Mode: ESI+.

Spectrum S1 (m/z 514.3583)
# weak (below 20%)
59.0487 [C3H7O+] 103.0748 [C5H11O2+] 117.0903 [C6H13O2+] 175.1319 189.1110 368.1371 503.9871
# strong (above 20% of base peak)
131.0696 [C6H11O3+]
Ion C24H52NO10+, likely [M+NH4]+ of C24H48O10; structure open. Estimated probability 0.96. Eluted at 7.2 min.
Possible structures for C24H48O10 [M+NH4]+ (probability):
- 0.16 CC(O)COC(C)COC(C)COC(C)COC(C)COC(C)COC(C)COC(C)C(=O)O (in silico)
- 0.08 CC(O)COC(C)COC(C)COC(C)C(=O)OC(C)COC(C)COC(C)COC(C)CO
- 0.04 CC(O)COC(C)COC(C)COC(C)COC(C)COC(C)COC(C)COCCC(=O)O
- 0.72 something else

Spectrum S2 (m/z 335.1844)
# weak (below 20%)
177.0902 [C11H13O2+] 233.1156 [C14H17O3+] 243.1368 [C16H19O2+] 257.1536 271.1700 271.2036 275.1627 [C17H23O3+] 285.1452 289.1801 299.1633 [C19H23O3+] 317.1743 [C19H25O4+] 317.2106
# strong (above 20% of base peak)
303.1576 [C18H23O4+] 335.1820 [precursor]
The ion is C19H27O5+. Estimated probability 0.99. Eluted at 7.3 min.

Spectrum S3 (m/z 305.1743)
# weak (below 20%)
151.0743 [C9H11O2+] 163.0749 [C10H11O2+] 203.1060 [C13H15O2+] 227.1418 [C16H19O+] 231.0994 245.1154 [C15H17O3+] 245.1515 [C16H21O2+] 247.1312 [C15H19O3+] 269.1515 [C18H21O2+] 287.1269 287.2003
# strong (above 20% of base peak)
259.1688 [C17H23O2+] 287.1629 [C18H23O3+] 305.1728 [precursor]
The ion is C18H25O4+. Estimated probability 1.00. Eluted at 7.4 min.

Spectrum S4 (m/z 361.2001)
# weak (below 20%)
159.1160 [C12H15+] 245.1163 [C15H17O3+] 255.1001 269.1524 [C18H21O2+] 273.1109 [C16H17O4+] 283.1681 287.1251 311.1626 [C20H23O3+] 315.1942 [C20H27O3+] 325.1625 343.1874
# strong (above 20% of base peak)
127.0383 [C6H7O3+] 329.1731 [C20H25O4+] 361.1976 [precursor]
The ion is C21H29O5+. Estimated probability 0.99. Eluted at 7.4 min.

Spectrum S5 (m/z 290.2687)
# weak (below 20%)
60.0439 [C2H6NO+] 122.0806 [C4H12NO3+] 224.2372 [C15H30N+] 236.2374 237.2212 242.2468 [C15H32NO+] 254.2466 [C16H32NO+] 258.1138 266.0142 271.0179 272.1676 272.2573 [C16H34NO2+] 285.0323
# strong (above 20% of base peak)
290.2680 [precursor]
Ion C16H36NO3+, likely [M+H]+ of C16H35NO3; structure open. Estimated probability 0.93. Eluted at 7.5 min.

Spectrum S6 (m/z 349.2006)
# weak (below 20%)
203.1058 [C13H15O2+] 219.1004 [C13H15O3+] 247.0946 [C14H15O4+] 249.1106 [C14H17O4+] 257.1530 [C17H21O2+] 267.1207 [C14H19O5+] 275.1642 276.1705 [C17H24O3+•] 285.1839 [C19H25O2+] 303.1944 [C19H27O3+] 313.1783 [C20H25O3+]
# strong (above 20% of base peak)
221.1163 [C13H17O3+] 331.1897 [C20H27O4+] 349.1973 [precursor]
The ion is C20H29O5+. Estimated probability 1.00. Eluted at 7.7 min.

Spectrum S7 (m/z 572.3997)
# weak (below 20%)
59.0487 [C3H7O+] 103.0748 [C5H11O2+] 117.0905 [C6H13O2+] 175.1325 189.1124
# strong (above 20% of base peak)
131.0697 [C6H11O3+]
Ion C27H58NO11+, likely [M+NH4]+ of C27H54O11; structure open. Class: Organooxygen compounds. Estimated probability 0.96. Eluted at 7.8 min.
Possible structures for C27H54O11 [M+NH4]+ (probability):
- 0.21 CC(O)COC(C)COC(C)COC(C)COC(C)COC(C)COC(C)COC(C)COC(C)C(=O)O (in silico)
- 0.06 CC(O)COC(C)COC(C)COC(C)C(=O)OC(C)COC(C)COC(C)COC(C)COC(C)CO
- 0.04 CC(O)COC(C)COC(C)COC(C)COC(C)COC(C)COC(C)COC(C)COCCC(=O)O
- 0.69 something else

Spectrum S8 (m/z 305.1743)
# weak (below 20%)
161.0948 [C11H13O+] 203.1056 [C13H15O2+] 217.1209 [C14H17O2+] 227.1421 [C16H19O+] 231.1004 [C14H15O3+] 241.1571 [C17H21O+] 245.1159 [C15H17O3+] 249.1095 259.1681 [C17H23O2+] 269.1522 [C18H21O2+] 287.1985
# strong (above 20% of base peak)
245.1525 [C16H21O2+] 287.1622 [C18H23O3+] 305.1719 [precursor]
The ion is C18H25O4+. Estimated probability 1.00. Eluted at 7.8 min.

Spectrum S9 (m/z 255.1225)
# weak (below 20%)
111.0802 153.0540 [C8H9O3+] 181.0489 [C9H9O4+] 191.1067 [C12H15O2+] 195.1157 199.1114 211.1476 213.0902 213.1263 227.1043 227.1428 237.1646
# strong (above 20% of base peak)
209.1164 [C12H17O3+] 237.1109 [C13H17O4+]
The ion is C13H19O5+. Estimated probability 1.00. Eluted at 8.1 min.

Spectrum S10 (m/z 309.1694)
# weak (below 20%)
309.1686 [precursor]
# strong (above 20% of base peak)
263.1628 [C16H23O3+] 291.1578 [C17H23O4+]
Ion C17H25O5+, likely [M+H]+ of C17H24O5; structure open. Estimated probability 0.91. Eluted at 8.1 min.

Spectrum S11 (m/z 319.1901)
# weak (below 20%)
143.0847 [C11H11+] 183.1153 [C14H15+] 185.1314 [C14H17+] 199.1470 [C15H19+] 209.1310 [C16H17+] 245.1521 [C16H21O2+] 259.1305 259.1672 [C17H23O2+] 273.1840 [C18H25O2+] 283.1668 301.1428 301.1779 [C19H25O3+]
# strong (above 20% of base peak)
227.1421 [C16H19O+] 319.1880 [precursor]
The ion is C19H27O4+. Estimated probability 1.00. Eluted at 8.1 min.

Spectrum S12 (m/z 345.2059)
# weak (below 20%)
157.1007 [C12H13+] 169.0992 171.1160 [C13H15+] 183.1163 [C14H15+] 211.1472 [C16H19+] 225.1626 [C17H21+] 235.1468 [C18H19+] 253.1576 [C18H21O+] 271.1681 [C18H23O2+] 299.1690 299.1924 327.1588 327.1951
# strong (above 20% of base peak)
345.2038 [precursor]
The ion is C21H29O4+. Estimated probability 1.00. Eluted at 8.4 min.

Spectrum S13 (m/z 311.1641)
# weak (below 20%)
209.1161 [C12H17O3+] 209.1320 223.1468 237.1622 251.1426 [C18H19O+] 251.1785 265.1577 [C19H21O+] 269.1518 283.1696 293.1520 [C20H21O2+] 296.1403
# strong (above 20% of base peak)
237.1271 [C17H17O+] 279.1371 [C19H19O2+] 311.1622 [precursor]
The ion is C20H23O3+. Estimated probability 1.00. Eluted at 8.5 min.

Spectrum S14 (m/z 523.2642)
# weak (below 20%)
95.0849 135.0796 139.0356 [C5H8NaO3+] 176.9918 [C3H7NaO5P+] 269.0374 311.2572 [C19H35O3+] 329.2659 333.2378 351.2465 369.2602 [C19H38NaO5+] 505.2512
# strong (above 20% of base peak)
117.0540 [C5H9O3+] 195.0020 [C3H9NaO6P+] 523.2592 [precursor]
Ion C22H45NaO10P+, likely [M+Na]+ of C22H45O10P; structure open. Class: Glycerophospholipids. Estimated probability 0.98. Eluted at 9.0 min.

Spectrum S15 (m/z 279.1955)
# weak (below 20%)
107.0850 [C8H11+] 159.1160 [C12H15+] 163.1111 [C11H15O+] 191.1061 [C12H15O2+] 205.1216 [C13H17O2+] 219.1726 [C15H23O+] 229.1564 233.1316 237.1264 251.1418 261.1843 [C17H25O2+] 261.2198
# strong (above 20% of base peak)
247.1680 [C16H23O2+] 279.1935 [precursor]
The ion is C17H27O3+. Estimated probability 0.99. Eluted at 9.2 min.

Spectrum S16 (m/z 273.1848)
# weak (below 20%)
157.1009 [C12H13+] 171.1164 [C13H15+] 185.1322 [C14H17+] 199.1114 [C14H15O+] 199.1480 [C15H19+] 213.1257 [C15H17O+] 213.1621 [C16H21+] 227.1424 [C16H19O+] 227.1786 [C17H23+] 231.1378 [C15H19O2+] 245.1535 255.1365
# strong (above 20% of base peak)
255.1733 [C18H23O+] 273.1846 [precursor]
The ion is C18H25O2+. Estimated probability 1.00. Eluted at 9.7 min.

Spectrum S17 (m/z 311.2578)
# weak (below 20%)
69.0693 [C5H9+] 71.0849 [C5H11+] 95.0852 [C7H11+] 107.0853 [C8H11+] 111.0803 [C7H11O+] 111.1163 [C8H15+] 121.1006 [C9H13+] 135.1163 [C10H15+] 209.1162 237.1102 293.1890
# strong (above 20% of base peak)
83.0850 [C6H11+] 97.1006 [C7H13+] 311.2576 [precursor]
The ion is C19H35O3+. Class: Glycerolipids. Estimated probability 1.00. Eluted at 9.8 min.

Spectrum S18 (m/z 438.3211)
# strong (above 20% of base peak)
121.1007 [C9H13+] 135.1162 [C10H15+] 153.1269 [C10H17O+] 161.1319 [C12H17+] 283.2414 318.2780 [C21H36NO+] 325.2517 [C23H33O+] 343.2620 [C23H35O2+] 360.2884 [C23H38NO2+] 361.2728 [C23H37O3+] 378.2992 [C23H40NO3+] 379.2830 [C23H39O4+] 402.2986 [C25H40NO3+] 420.3089 [C25H42NO4+]
The ion is C25H44NO5+. Estimated probability 0.99. Eluted at 10.0 min.

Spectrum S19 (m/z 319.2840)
# strong (above 20% of base peak)
71.0849 [C5H11+] 81.0692 [C6H9+] 85.1007 [C6H13+] 89.0591 95.0848 [C7H11+] 97.1003 [C7H13+] 109.1005 [C8H13+] 121.1002 [C9H13+] 123.1162 [C9H15+] 133.0851 135.1162 [C10H15+] 137.1317 [C10H17+] 151.0959 [C6H15O4+] 301.2875
Ion C18H39O4+, likely [M+H]+ of C18H38O4; structure open. Estimated probability 0.95. Eluted at 10.2 min.
Possible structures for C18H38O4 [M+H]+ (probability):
- 0.20 Triethylene Glycol Monododecyl Ether, CCCCCCCCCCCCOCCOCCOCCO
- 0.80 something else

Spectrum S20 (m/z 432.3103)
# weak (below 20%)
109.1006 [C8H13+] 121.1006 [C9H13+] 193.1217 [C12H17O2+] 223.1674 [C14H23O2+] 226.1797 [C13H24NO2+] 285.2188 303.2303 [C20H31O2+] 338.2689
# strong (above 20% of base peak)
179.1420 [C12H19O+] 192.1375 [C12H18NO+] 320.2568 [C20H34NO2+] 396.2869 [C26H38NO2+] 414.2981 [C26H40NO3+] 432.3082 [precursor]
The ion is C26H42NO4+. Estimated probability 0.99. Eluted at 10.6 min.

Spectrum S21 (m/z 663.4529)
# weak (below 20%)
439.2014 [C26H32O4P+] 607.3893 [C38H56O4P+]
# strong (above 20% of base peak)
495.2639 [C30H40O4P+] 551.3261 [C34H48O4P+]
[M+H]+, C42H63O4P, CC(C)(C)c1ccc(OP(=O)(Oc2ccc(C(C)(C)C)cc2C(C)(C)C)Oc2ccc(C(C)(C)C)cc2C(C)(C)C)c(C(C)(C)C)c1, Tris(2,4-di-tert-butylphenyl)phosphate [level 2]. Eluted at 11.1 min.

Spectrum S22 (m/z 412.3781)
# weak (below 20%)
68.9577 69.9789 97.1002 [C7H13+] 210.1847 [C13H24NO+] 255.1364 385.8168
# strong (above 20% of base peak)
95.0854 [C7H11+] 109.1006 [C8H13+] 151.1481 [C11H19+] 175.1474 [C13H19+] 193.1588 211.1687 [C13H23O2+] 228.1948 [C13H26NO2+] 229.1791 [C13H25O3+]
The ion is C25H50NO3+. Estimated probability 0.93. Eluted at 11.2 min.

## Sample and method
Source given for the study: environmental samples
Acquired on: LTQ Orbitrap Elite
Latitude and longitude as deposited: 32.58 N, 117.13 W
Method: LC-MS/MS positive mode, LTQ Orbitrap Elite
Material: seawater or river water
Extract: PPL solid-phase extraction
Setting: surf zone
Site: Imperial Beach
Project: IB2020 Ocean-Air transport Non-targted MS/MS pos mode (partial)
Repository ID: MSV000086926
